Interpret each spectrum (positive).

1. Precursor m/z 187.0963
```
[79.0569,21]
[81.0700,148] "C6H9+"
[87.0817,20]
[95.0843,145]
[96.0925,36]
[105.0667,46]
[123.0798,999] "C8H11O+"
[124.0841,100]
[125.0489,26]
[133.0643,60] "C9H9O+"
[141.0881,76]
[141.9578,22]
[142.0995,28]
[147.1194,21]
[149.0483,31]
[151.0743,436]
[152.0754,73]
[156.9167,27]
[157.1221,27]
[167.9117,24]
[168.0308,27]
[169.0857,487] "C9H13O3+"
[170.0897,44]
[171.0949,29]
[174.0765,22]
[179.0332,22]
[185.0534,20]
[187.0965,397] "C9H15O4+ precursor"
```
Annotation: Likely formula C9H14O4 ([M+H]+, ion C9H15O4+). RT = 2.0 min.
Ranked candidates for C9H14O4 [M+H]+: 3-(7-oxooxepan-2-yl)propanoic acid, O=C(O)CCC1CCCCC(=O)O1, p=0.06; something else, p=0.94

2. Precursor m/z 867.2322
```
[123.0445,57] "C7H7O2+"
[139.0353,47]
[165.0539,34]
[173.0212,27]
[237.0058,31]
[259.0750,27]
[263.9053,35]
[267.0170,28]
[291.0871,192] "C15H15O6+"
[292.0938,78]
[325.0435,29]
[347.0227,53] "C10H12NaO12+"
[350.1968,28]
[358.2055,28]
[391.0916,28]
[423.1408,37]
[424.1341,35]
[445.0506,46]
[445.1103,999] "C20H22NaO10+"
[446.1128,284]
[447.1054,63] "C23H20NaO8+"
[451.9441,28]
[479.0825,35]
[535.6611,35]
[640.1011,28]
[653.1528,79]
[687.0533,32]
[780.6343,43]
```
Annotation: The ion is C40H44NaO20+. Class: Flavonoids. RT = 1.5 min

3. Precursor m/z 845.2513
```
[123.0455,87]
[124.0471,21]
[139.0395,172] "C7H7O3+"
[140.0426,34]
[147.0470,53]
[165.0538,43] "C9H9O3+"
[169.0517,27]
[181.0469,20]
[207.0660,28]
[234.9520,22]
[273.0750,28]
[291.0872,999] "C15H15O6+"
[292.0907,84]
[293.0890,20]
[423.1289,233] "C20H23O10+"
[423.4431,23]
[424.1307,66]
[807.9924,82]
```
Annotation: The ion is C40H45O20+. Class: Flavonoids. RT = 1.5 min.
Ranked candidates for C20H22O10 [2M+H]+: Oc1ccc(C2Oc3cc(OC4OCC(O)C(O)C4O)cc(O)c3CC2O)cc1O, p=0.30; OCC1OC(Oc2cc(O)c3c(c2)OC(c2ccc(O)c(O)c2)C(O)C3)C(O)C1O, p=0.08; something else, p=0.62

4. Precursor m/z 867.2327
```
[291.0884,87]
[423.1259,103] "C18H24NaO10+"
[424.1254,23]
[445.1105,999] "C20H22NaO10+"
[446.1164,192]
[447.1190,40]
[479.0893,44] "C14H23O18+"
[556.1397,21]
[653.1616,48] "C34H30NaO12+"
```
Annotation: The ion is C40H44NaO20+. Class: Flavonoids. RT = 1.6 min

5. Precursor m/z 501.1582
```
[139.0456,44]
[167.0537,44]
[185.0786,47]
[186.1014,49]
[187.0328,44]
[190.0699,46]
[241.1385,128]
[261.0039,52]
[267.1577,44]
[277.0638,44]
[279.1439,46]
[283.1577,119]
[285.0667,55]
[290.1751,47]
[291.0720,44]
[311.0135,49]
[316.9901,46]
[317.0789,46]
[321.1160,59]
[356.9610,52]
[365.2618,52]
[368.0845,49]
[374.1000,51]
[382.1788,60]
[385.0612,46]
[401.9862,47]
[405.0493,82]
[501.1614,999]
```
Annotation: No confident match or formula. RT = 1.9 min

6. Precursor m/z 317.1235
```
[105.0326,125] "C7H5O+"
[149.0601,999] "C9H9O2+"
[150.0638,188]
[153.0531,53]
[166.0606,49]
[167.0340,52] "C8H7O4+"
[167.0705,183] "C9H11O3+"
[178.0639,181]
[179.0344,140]
[181.0836,62]
[182.0573,260] "C9H10O4+•"
[185.0807,144] "C9H13O4+"
[194.0578,265] "C10H10O4+•"
[195.0648,89] "C10H11O4+"
[197.0811,561] "C10H13O4+"
[209.0814,616] "C11H13O4+"
[210.0859,69]
[219.0981,74]
[221.0828,46]
[227.0930,337]
[228.0967,48]
[235.0974,119] "C13H15O4+"
[236.0673,46]
[251.0880,116]
[263.0921,210] "C14H15O5+"
[281.1022,371] "C14H17O6+"
[282.1063,70]
[299.1120,83] "C14H19O7+"
```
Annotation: The ion is C14H21O8+. RT = 2.1 min

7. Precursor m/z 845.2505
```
[123.0470,70]
[139.0392,191] "C7H7O3+"
[147.0449,32]
[161.0615,27]
[165.0521,29]
[207.0625,44]
[271.0854,27]
[291.0873,999] "C15H15O6+"
[292.0893,134]
[423.1296,329] "C20H23O10+"
[424.1320,49]
[808.0021,88]
```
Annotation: The ion is C40H45O20+. Class: Flavonoids. RT = 1.5 min.
Ranked candidates for C20H22O10 [2M+H]+: Oc1ccc(C2Oc3cc(OC4OCC(O)C(O)C4O)cc(O)c3CC2O)cc1O, p=0.30; OCC1OC(Oc2cc(O)c3c(c2)OC(c2ccc(O)c(O)c2)C(O)C3)C(O)C1O, p=0.08; something else, p=0.62

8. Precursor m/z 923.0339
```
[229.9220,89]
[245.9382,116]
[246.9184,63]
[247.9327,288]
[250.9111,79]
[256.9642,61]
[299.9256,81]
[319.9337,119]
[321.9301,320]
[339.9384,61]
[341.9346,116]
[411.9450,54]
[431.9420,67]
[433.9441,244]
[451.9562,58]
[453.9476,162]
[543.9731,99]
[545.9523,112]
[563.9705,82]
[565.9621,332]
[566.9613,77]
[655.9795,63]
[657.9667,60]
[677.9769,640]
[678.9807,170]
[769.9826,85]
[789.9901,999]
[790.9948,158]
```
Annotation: No confident match or formula. RT = 1.7 min

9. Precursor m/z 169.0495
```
[81.0327,30] "C5H5O+"
[97.9928,24]
[98.9867,20]
[103.9448,21]
[109.0284,150] "C6H5O2+"
[111.0063,58]
[111.0449,39] "C6H7O2+"
[112.0112,44]
[116.9692,19]
[123.0758,22]
[125.0651,20]
[126.0325,57]
[128.0172,26]
[129.0543,17]
[131.9755,19]
[132.0437,37]
[137.0224,23] "C7H5O3+"
[140.0802,27]
[141.0546,285] "C7H9O3+"
[145.0219,19]
[151.0744,28]
[151.0964,21]
[153.0582,35]
[161.9841,23]
[169.0493,999] "C8H9O4+ precursor"
```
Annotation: Likely formula C8H8O4 ([M+H]+, ion C8H9O4+). RT = 1.6 min.
Ranked candidates for C8H8O4 [M+H]+: 3-methoxy-6-methylcyclohex-5-ene-1,2,4-trione, COC1C(=O)C=C(C)C(=O)C1=O, p=0.10; methyl 3-(5-oxo-2H-furan-3-yl)prop-2-enoate, COC(=O)C=CC1=CC(=O)OC1, p=0.08; (4-hydroxy-3-methoxyphenyl) formate, COc1cc(OC=O)ccc1O, p=0.07; 2,6-Dimethoxyquinone, COC1=CC(=O)C=C(OC)C1=O, p=0.06; something else, p=0.69

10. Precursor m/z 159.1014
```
[77.0069,82]
[95.0882,54]
[97.0639,699] "C6H9O+"
[105.0717,56]
[111.9655,54]
[112.8645,82]
[113.9648,102]
[114.9722,66]
[123.0810,107] "C8H11O+"
[125.0031,87]
[125.9645,56]
[131.0552,54]
[131.9712,71]
[135.9467,56]
[137.0188,61]
[138.0443,79]
[139.0537,181]
[141.0903,999] "C8H13O2+"
[142.0966,71]
[148.0553,347]
[150.8850,117]
[153.9561,64]
```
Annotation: The ion is C8H15O3+. RT = 1.1 min

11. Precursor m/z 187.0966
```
[79.0544,137] "C6H7+"
[81.0696,129] "C6H9+"
[95.0844,154]
[105.0673,34]
[123.0804,999] "C8H11O+"
[124.0808,50]
[125.0600,20]
[141.0916,242] "C8H13O2+"
[142.0969,22]
[151.0769,286]
[152.0835,50]
[159.1025,48] "C8H15O3+"
[169.0862,270] "C9H13O3+"
[181.9853,21]
[187.0961,503] "C9H15O4+ precursor"
```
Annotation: Likely formula C9H14O4 ([M+H]+, ion C9H15O4+). RT = 2.2 min.
Ranked candidates for C9H14O4 [M+H]+: 3-(7-oxooxepan-2-yl)propanoic acid, O=C(O)CCC1CCCCC(=O)O1, p=0.06; something else, p=0.94

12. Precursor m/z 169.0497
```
[80.0577,35]
[81.0349,36]
[81.0736,35]
[102.9711,60]
[107.0796,40]
[109.0288,178] "C6H5O2+"
[109.0667,44]
[111.0465,27]
[112.0109,38]
[113.0591,53] "C6H9O2+"
[126.0269,79]
[127.0386,31] "C6H7O3+"
[131.9747,27]
[137.0629,29]
[138.0454,76]
[139.9791,38]
[141.0547,563] "C7H9O3+"
[142.0555,31]
[149.0738,34]
[149.9696,23]
[151.0415,38]
[151.0695,38]
[152.1006,25]
[155.0349,58] "C7H7O4+"
[159.0069,44]
[161.0523,36]
[164.0164,25]
[169.0486,999] "C8H9O4+ precursor"
```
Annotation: Likely formula C8H8O4 ([M+H]+, ion C8H9O4+). RT = 1.6 min.
Ranked candidates for C8H8O4 [M+H]+: Citreopyrone C, COc1cc(=O)oc(C=O)c1C, p=0.07; 2-acetyl-3,5-dihydroxy-4-methylcyclopenta-2,4-dien-1-one, CC(=O)C1=C(O)C(C)=C(O)C1=O, p=0.04; 2,6-Dimethoxyquinone, COC1=CC(=O)C=C(OC)C1=O, p=0.04; something else, p=0.85

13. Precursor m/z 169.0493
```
[82.0414,87]
[85.0640,59] "C5H9O+"
[99.0469,52]
[107.0719,69]
[109.0288,169] "C6H5O2+"
[109.0639,47]
[110.0295,50]
[111.0081,117] "C5H3O3+"
[111.0377,84]
[119.9968,104]
[126.0318,211] "C6H6O3+•"
[128.0472,59]
[130.0829,64]
[139.9852,59]
[141.0549,731] "C7H9O3+"
[142.0572,109]
[144.9658,62]
[148.0169,102]
[151.0499,72]
[151.0965,62]
[152.9860,79]
[153.0418,42]
[154.0241,129]
[157.0517,55]
[158.0260,102]
[160.0571,151]
[169.0489,999] "C8H9O4+ precursor"
```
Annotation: Likely formula C8H8O4 ([M+H]+, ion C8H9O4+). RT = 1.6 min.
Ranked candidates for C8H8O4 [M+H]+: 2,6-Dimethoxyquinone, COC1=CC(=O)C=C(OC)C1=O, p=0.19; 5,6-dimethoxyfuro[3,2-b]furan, COc1oc2ccoc2c1OC, p=0.12; 3,6-dimethoxyfuro[3,2-b]furan, COc1coc2c(OC)coc12, p=0.08; something else, p=0.61

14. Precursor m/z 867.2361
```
[139.0364,69] "C5H8NaO3+"
[140.0461,26]
[291.0849,167] "C13H16NaO6+"
[292.0869,79]
[423.1263,35]
[424.1315,32]
[443.3372,23]
[444.9528,25]
[445.1108,999] "C20H22NaO10+"
[446.1208,170] "C22H22O10+•"
[447.1195,43] "C27H20NaO5+"
[454.0496,20]
[479.0870,40]
[653.1735,61] "C29H33O17+"
[653.6700,50]
[654.1621,20]
[693.3671,27]
[867.2429,24]
```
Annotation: The ion is C40H44NaO20+. Class: Flavonoids. RT = 1.5 min

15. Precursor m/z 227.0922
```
[77.0409,29]
[95.0506,56]
[105.0355,37]
[123.0434,45] "C7H7O2+"
[125.0235,36]
[125.0614,51]
[135.0809,30]
[139.0364,52]
[140.0458,247] "C7H8O3+•"
[141.0497,56]
[143.0060,45]
[153.0506,38]
[155.0439,44]
[155.0704,573] "C8H11O3+"
[157.0635,46]
[166.0643,42]
[169.1299,30]
[173.0813,240] "C8H13O4+"
[181.0041,29]
[181.0492,999] "C9H9O4+"
[181.0857,76] "C10H13O3+"
[182.0516,69]
[182.1163,32]
[209.0806,226] "C11H13O4+"
[209.1552,59]
[211.0910,47]
[220.1468,32]
[227.0910,871] "C11H15O5+ precursor"
```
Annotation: Likely formula C11H14O5 ([M+H]+, ion C11H15O5+). Class: Organooxygen compounds. RT = 2.2 min.
Ranked candidates for C11H14O5 [M+H]+: COc1cc(C(=O)CCO)cc(OC)c1O, p=0.33; 3-hydroxy-1-(2-hydroxy-4,5-dimethoxyphenyl)propan-1-one, COc1cc(O)c(C(=O)CCO)cc1OC, p=0.15; 3-hydroxy-1-(3-hydroxy-4,5-dimethoxyphenyl)propan-1-one, COc1cc(C(=O)CCO)cc(O)c1OC, p=0.06; 3-hydroxy-1-(2-hydroxy-4,6-dimethoxyphenyl)propan-1-one, COc1cc(O)c(C(=O)CCO)c(OC)c1, p=0.03; something else, p=0.43

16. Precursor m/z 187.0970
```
[79.0549,53] "C6H7+"
[95.0445,69]
[95.0824,55]
[110.0378,49]
[111.0809,35]
[114.9696,51]
[123.0806,999] "C8H11O+"
[124.0798,135]
[125.0033,58]
[125.0639,80]
[125.9578,60]
[141.0905,421] "C8H13O2+"
[150.0999,51]
[151.0755,789] "C9H11O2+"
[152.0427,71]
[152.0785,204]
[155.0136,55]
[159.9743,104]
[164.1088,58]
[166.9820,71]
[169.0395,47]
[169.0854,498] "C9H13O3+"
[175.0555,55]
[176.0060,44]
[176.0476,73]
[181.9512,224]
[182.0373,84]
[187.0961,671] "C9H15O4+ precursor"
```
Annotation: Likely formula C9H14O4 ([M+H]+, ion C9H15O4+). RT = 2.0 min

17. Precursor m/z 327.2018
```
[89.0599,999] "C4H9O2+"
[99.0433,45] "C5H7O2+"
[107.0674,67]
[133.0857,802] "C6H13O3+"
[135.1021,31]
[146.0601,26]
[155.0685,34]
[159.0333,25]
[163.0755,75] "C10H11O2+"
[165.0455,32]
[167.0696,25]
[177.1117,322] "C8H17O4+"
[190.0955,30]
[215.0208,45]
[221.1406,58]
[231.0300,25]
[239.1620,48]
[243.0445,28]
[250.0593,25]
[265.1621,26]
[276.1048,29]
[283.1552,42]
[283.1760,36]
[300.0977,31]
[305.0865,25]
[319.1729,28]
[325.1645,183]
[327.2011,956] "C14H31O8+ precursor"
```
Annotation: Best structure, with high confidence: heptaethylene glycol, OCCOCCOCCOCCOCCOCCOCCO (C14H30O8, [M+H]+). Class: Organooxygen compounds. RT = 2.1 min.
Ranked candidates for C14H30O8 [M+H]+: heptaethylene glycol, OCCOCCOCCOCCOCCOCCOCCO, p=0.92; something else, p=0.08

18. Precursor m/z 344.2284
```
[89.0600,381] "C4H9O2+"
[105.0343,30]
[107.0720,22]
[133.0861,345] "C6H13O3+"
[134.0918,22]
[163.0755,161] "C10H11O2+"
[177.1122,148] "C8H17O4+"
[178.1143,27]
[221.1403,30]
[239.1471,26]
[283.1735,41]
[327.1305,31]
[327.2017,999] "C14H31O8+"
[328.2032,152]
[329.2021,28]
[344.2236,63]
```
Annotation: Best structure, with high confidence: heptaethylene glycol, OCCOCCOCCOCCOCCOCCOCCO (C14H30O8, [M+NH4]+). Class: Organooxygen compounds. RT = 2.1 min.
Ranked candidates for C14H30O8 [M+NH4]+: heptaethylene glycol, OCCOCCOCCOCCOCCOCCOCCO, p=0.97; something else, p=0.03

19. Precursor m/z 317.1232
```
[91.0375,45]
[105.0326,51] "C7H5O+"
[149.0594,999] "C9H9O2+"
[150.0641,195]
[153.0534,38]
[167.0706,82] "C9H11O3+"
[170.0574,55]
[177.0565,63]
[178.0630,100] "C10H10O3+•"
[179.0383,61]
[181.0841,43]
[182.0587,161]
[183.0618,62]
[185.0813,164] "C9H13O4+"
[194.0583,240] "C10H10O4+•"
[195.0666,62]
[197.0808,411] "C10H13O4+"
[198.0814,46]
[209.0812,461] "C11H13O4+"
[219.1062,50]
[225.0774,38]
[227.0921,294] "C11H15O5+"
[228.0951,46]
[235.0985,57]
[251.0893,70]
[263.0918,192] "C14H15O5+"
[281.1028,320] "C14H17O6+"
[299.1165,63]
```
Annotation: The ion is C14H21O8+. RT = 2.1 min

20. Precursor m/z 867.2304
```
[123.0427,29]
[139.0378,55]
[207.0700,35]
[291.0858,192] "C15H15O6+"
[292.0903,39]
[423.1262,71] "C18H24NaO10+"
[424.1319,45]
[444.9968,23]
[445.0324,60]
[445.1089,999]
[446.1163,231] "C29H18O5+•"
[447.1144,51]
[479.0822,36]
[653.1626,72] "C34H30NaO12+"
[653.6849,65]
```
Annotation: The ion is C40H44NaO20+. Class: Flavonoids. RT = 1.6 min

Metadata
Organism: Homo sapiens
Mass spectrometer: maXis
Material: feces
Study: Danone fermentation study
